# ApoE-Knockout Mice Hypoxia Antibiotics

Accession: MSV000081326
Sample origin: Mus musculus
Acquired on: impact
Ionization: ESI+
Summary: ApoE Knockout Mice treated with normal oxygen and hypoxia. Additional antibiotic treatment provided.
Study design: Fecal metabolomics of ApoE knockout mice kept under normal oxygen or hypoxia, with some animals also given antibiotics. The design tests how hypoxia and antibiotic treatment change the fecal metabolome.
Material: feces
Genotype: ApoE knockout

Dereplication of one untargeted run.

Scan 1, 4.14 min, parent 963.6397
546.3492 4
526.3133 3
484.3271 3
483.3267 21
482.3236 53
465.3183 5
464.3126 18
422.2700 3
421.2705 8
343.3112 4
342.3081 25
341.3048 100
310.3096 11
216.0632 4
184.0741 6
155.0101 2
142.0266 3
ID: Composition C46H97N2O14P2+; not identified further. (p = 0.95).
Peaks:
341.3048 = C21H41O3+
310.3096 = C20H40NO+
216.0632 = C5H15NO6P+
184.0741 = C5H15NO4P+

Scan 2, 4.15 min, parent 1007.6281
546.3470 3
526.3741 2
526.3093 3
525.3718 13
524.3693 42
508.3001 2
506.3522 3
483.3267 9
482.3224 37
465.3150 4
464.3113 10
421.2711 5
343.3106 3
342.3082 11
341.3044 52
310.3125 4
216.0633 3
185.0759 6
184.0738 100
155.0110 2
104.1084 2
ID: Unknown.

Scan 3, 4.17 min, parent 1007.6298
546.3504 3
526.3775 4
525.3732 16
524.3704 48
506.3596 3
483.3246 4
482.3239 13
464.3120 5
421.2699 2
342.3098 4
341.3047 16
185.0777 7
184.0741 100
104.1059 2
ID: Unassigned.

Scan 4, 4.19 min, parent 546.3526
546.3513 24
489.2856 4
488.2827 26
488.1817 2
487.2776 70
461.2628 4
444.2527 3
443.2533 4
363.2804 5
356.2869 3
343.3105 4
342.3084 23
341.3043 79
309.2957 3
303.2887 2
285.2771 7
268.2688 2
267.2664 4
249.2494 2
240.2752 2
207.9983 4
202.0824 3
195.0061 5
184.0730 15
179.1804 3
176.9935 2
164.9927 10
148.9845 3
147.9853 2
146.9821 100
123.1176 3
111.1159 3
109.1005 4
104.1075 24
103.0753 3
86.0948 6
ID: C26H54NO7P, [M+Na]+: LPC 18:0 or an isomer (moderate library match). Branching and the place of the chain on the backbone are not determined.
Peaks:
546.3513 = C26H54NNaO7P+ precursor
487.2776 = C23H45NaO7P+ (C3H9N lost)
443.2533 = C21H41NaO6P+
341.3043 = C21H41O3+
146.9821 = C2H5NaO4P+
111.1159 = C8H15+
109.1005 = C8H13+
104.1075 = C5H14NO+

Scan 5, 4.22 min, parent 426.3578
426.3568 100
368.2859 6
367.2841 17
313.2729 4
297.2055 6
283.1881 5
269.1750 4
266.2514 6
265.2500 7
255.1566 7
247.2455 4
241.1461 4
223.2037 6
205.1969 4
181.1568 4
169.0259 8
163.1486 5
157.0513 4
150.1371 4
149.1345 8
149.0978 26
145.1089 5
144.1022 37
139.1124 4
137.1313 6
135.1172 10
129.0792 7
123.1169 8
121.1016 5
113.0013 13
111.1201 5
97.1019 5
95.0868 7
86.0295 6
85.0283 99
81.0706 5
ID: Lipid: CAR 18:1 (C25H47NO4, [M+H]+). The chain is known only by its carbons and double bonds.
Peaks:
426.3568 = C25H48NO4+ precursor
367.2841 = C22H39O4+ (C3H9N lost)
313.2729 = C19H37O3+
297.2055 = C17H29O4+
283.1881 = C16H27O4+
269.1750 = C15H25O4+
163.1486 = C12H19+
144.1022 = C7H14NO2+
139.1124 = C9H15O+
137.1313 = C10H17+
135.1172 = C10H15+
123.1169 = C9H15+
121.1016 = C9H13+
97.1019 = C7H13+
95.0868 = C7H11+
85.0283 = C4H5O2+
81.0706 = C6H9+

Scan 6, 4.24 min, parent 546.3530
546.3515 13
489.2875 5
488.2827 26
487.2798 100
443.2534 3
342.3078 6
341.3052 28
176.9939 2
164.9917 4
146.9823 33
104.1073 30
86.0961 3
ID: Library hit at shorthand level: LPC 18:0 | C26H54NO7P | [M+Na]+. Branching and the place of the chain on the backbone are not determined.
Peaks:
546.3515 = C26H54NNaO7P+ precursor
487.2798 = C23H45NaO7P+ (C3H9N lost)
341.3052 = C21H41O3+
146.9823 = C2H5NaO4P+
104.1073 = C5H14NO+
86.0961 = C5H12N+

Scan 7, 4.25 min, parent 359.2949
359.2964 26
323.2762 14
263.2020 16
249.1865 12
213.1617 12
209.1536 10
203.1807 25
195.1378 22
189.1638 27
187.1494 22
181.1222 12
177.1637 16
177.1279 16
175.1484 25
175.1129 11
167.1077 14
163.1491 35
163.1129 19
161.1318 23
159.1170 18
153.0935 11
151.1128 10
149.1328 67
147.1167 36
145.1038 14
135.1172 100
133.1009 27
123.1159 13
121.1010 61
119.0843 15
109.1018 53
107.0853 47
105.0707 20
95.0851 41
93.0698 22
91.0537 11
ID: Composition C24H39O2+; not identified further. (p = 1.00).
Peaks:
359.2964 = C24H39O2+ precursor
263.2020 = C17H27O2+ (C7H12 lost)
249.1865 = C16H25O2+
209.1536 = C13H21O2+
203.1807 = C15H23+
195.1378 = C12H19O2+
189.1638 = C14H21+
187.1494 = C14H19+
181.1222 = C11H17O2+
177.1637 = C13H21+
177.1279 = C12H17O+
175.1484 = C13H19+
175.1129 = C12H15O+
167.1077 = C10H15O2+
163.1491 = C12H19+
163.1129 = C11H15O+
161.1318 = C12H17+
159.1170 = C12H15+
151.1128 = C10H15O+
149.1328 = C11H17+
147.1167 = C11H15+
135.1172 = C10H15+
133.1009 = C10H13+
123.1159 = C9H15+
121.1010 = C9H13+
119.0843 = C9H11+
109.1018 = C8H13+
107.0853 = C8H11+
105.0707 = C8H9+
95.0851 = C7H11+
93.0698 = C7H9+
91.0537 = C7H7+

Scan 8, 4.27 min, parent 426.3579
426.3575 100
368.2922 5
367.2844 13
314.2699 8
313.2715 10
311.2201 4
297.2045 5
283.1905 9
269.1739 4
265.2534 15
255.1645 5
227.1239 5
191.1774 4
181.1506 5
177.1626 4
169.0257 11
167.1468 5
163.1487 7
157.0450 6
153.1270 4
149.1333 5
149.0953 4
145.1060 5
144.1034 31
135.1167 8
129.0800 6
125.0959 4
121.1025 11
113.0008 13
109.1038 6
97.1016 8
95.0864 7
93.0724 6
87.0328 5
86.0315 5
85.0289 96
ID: CAR 18:1, C25H47NO4, [M+H]+; acylcarnitine by its class-specific fragments.
Peaks:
426.3575 = C25H48NO4+ precursor
367.2844 = C22H39O4+ (C3H9N lost)
314.2699 = C18H36NO3+
313.2715 = C19H37O3+
311.2201 = C18H31O4+
297.2045 = C17H29O4+
283.1905 = C16H27O4+
265.2534 = C18H33O+
163.1487 = C12H19+
149.1333 = C11H17+
135.1167 = C10H15+
125.0959 = C8H13O+
97.1016 = C7H13+
95.0864 = C7H11+
85.0289 = C4H5O2+

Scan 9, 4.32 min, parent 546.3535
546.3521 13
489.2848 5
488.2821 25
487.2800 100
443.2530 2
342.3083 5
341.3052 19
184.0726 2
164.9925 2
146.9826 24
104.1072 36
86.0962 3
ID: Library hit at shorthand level: LPC 18:0 | C26H54NO7P | [M+Na]+.
Peaks:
546.3521 = C26H54NNaO7P+ precursor
487.2800 = C23H45NaO7P+ (C3H9N lost)
341.3052 = C21H41O3+
146.9826 = C2H5NaO4P+
104.1072 = C5H14NO+
86.0962 = C5H12N+

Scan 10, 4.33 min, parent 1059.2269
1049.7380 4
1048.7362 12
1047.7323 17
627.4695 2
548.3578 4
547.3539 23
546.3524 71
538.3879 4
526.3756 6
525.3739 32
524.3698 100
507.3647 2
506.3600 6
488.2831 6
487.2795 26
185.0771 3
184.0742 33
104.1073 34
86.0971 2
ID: Not annotated.

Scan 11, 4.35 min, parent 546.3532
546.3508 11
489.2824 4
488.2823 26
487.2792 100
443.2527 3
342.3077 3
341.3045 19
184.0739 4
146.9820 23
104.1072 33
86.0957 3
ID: [M+Na]+ of LPC 18:0, C26H54NO7P; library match, given at the level the spectrum supports. The spectrum gives chain length, not branching or attachment site. Possibly an in-source product of 10.
Peaks:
546.3508 = C26H54NNaO7P+ precursor
487.2792 = C23H45NaO7P+ (C3H9N lost)
341.3045 = C21H41O3+
146.9820 = C2H5NaO4P+
104.1072 = C5H14NO+
86.0957 = C5H12N+

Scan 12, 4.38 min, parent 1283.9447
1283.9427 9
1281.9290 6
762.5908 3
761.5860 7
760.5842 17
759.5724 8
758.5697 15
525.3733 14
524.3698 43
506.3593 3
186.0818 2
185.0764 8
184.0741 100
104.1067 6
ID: Unassigned.

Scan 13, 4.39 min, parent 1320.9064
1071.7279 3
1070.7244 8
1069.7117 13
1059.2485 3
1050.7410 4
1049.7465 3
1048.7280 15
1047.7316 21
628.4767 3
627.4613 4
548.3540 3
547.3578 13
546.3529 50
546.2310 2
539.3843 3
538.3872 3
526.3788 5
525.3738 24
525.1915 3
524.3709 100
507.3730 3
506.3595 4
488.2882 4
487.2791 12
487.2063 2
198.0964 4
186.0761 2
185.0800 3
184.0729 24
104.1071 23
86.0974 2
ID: No confident match or formula.

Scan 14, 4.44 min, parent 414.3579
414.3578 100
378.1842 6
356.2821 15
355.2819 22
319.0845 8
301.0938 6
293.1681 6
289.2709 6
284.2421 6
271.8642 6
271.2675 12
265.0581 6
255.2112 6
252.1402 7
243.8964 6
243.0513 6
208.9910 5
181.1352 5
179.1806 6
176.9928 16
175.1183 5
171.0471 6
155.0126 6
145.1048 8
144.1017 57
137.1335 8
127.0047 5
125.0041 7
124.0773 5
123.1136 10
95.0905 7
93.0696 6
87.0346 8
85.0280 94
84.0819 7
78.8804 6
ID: CAR 17:0, C24H47NO4, [M+H]+; acylcarnitine by its class-specific fragments. Branching and the place of the chain on the backbone are not determined.
Peaks:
414.3578 = C24H48NO4+ precursor
356.2821 = C20H38NO4+ (C4H10 lost)
355.2819 = C21H39O4+ (C3H9N lost)
179.1806 = C13H23+
144.1017 = C7H14NO2+
137.1335 = C10H17+
93.0696 = C7H9+
85.0280 = C4H5O2+
84.0819 = C5H10N+

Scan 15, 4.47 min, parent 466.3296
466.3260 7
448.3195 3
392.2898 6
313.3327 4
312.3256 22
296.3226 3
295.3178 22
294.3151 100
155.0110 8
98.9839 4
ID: Ion C23H49NO6P+, likely [M+H]+ of C23H48NO6P; structure open. Likely class: Glycerophospholipids. (p = 0.98).
Chance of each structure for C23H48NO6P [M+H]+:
CCCCCCCCC=CCCCCCCCCNCCOP(=O)(O)OCC(O)CO (in silico), p=9%
none of these, p=91%
Peaks:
466.3260 = C23H49NO6P+ precursor
392.2898 = C20H43NO4P+ (C3H6O2 lost)
312.3256 = C20H42NO+
294.3151 = C20H40N+
155.0110 = C3H8O5P+

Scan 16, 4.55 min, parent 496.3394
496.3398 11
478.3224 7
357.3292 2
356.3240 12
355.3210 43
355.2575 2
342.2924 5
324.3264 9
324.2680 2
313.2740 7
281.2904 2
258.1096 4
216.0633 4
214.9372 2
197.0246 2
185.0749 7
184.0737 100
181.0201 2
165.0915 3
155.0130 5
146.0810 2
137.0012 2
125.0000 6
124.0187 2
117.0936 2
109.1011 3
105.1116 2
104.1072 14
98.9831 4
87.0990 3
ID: Composition C24H51NO7P+; not identified further. Likely class: Glycerophospholipids. (p = 1.00).
Peaks:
496.3398 = C24H51NO7P+ precursor
355.3210 = C22H43O3+
324.3264 = C21H42NO+
313.2740 = C19H37O3+
258.1096 = C8H21NO6P+
216.0633 = C5H15NO6P+
184.0737 = C5H15NO4P+
125.0000 = C2H6O4P+
104.1072 = C5H14NO+
98.9831 = H4O4P+

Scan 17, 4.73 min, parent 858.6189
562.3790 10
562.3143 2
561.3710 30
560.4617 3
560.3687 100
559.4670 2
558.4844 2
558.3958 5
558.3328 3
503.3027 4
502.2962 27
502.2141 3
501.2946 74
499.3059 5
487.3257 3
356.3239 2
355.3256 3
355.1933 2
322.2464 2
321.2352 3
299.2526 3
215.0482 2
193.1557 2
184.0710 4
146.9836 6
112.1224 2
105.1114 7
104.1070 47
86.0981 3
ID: Not annotated.

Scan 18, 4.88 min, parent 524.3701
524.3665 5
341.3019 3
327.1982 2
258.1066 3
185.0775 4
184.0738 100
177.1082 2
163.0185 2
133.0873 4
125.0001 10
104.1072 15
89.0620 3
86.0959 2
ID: LPC 18:0, C26H54NO7P, [M+H]+; lysophosphatidylcholine by its class-specific fragments.
Peaks:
524.3665 = C26H55NO7P+ precursor
184.0738 = C5H15NO4P+
125.0001 = C2H6O4P+
104.1072 = C5H14NO+
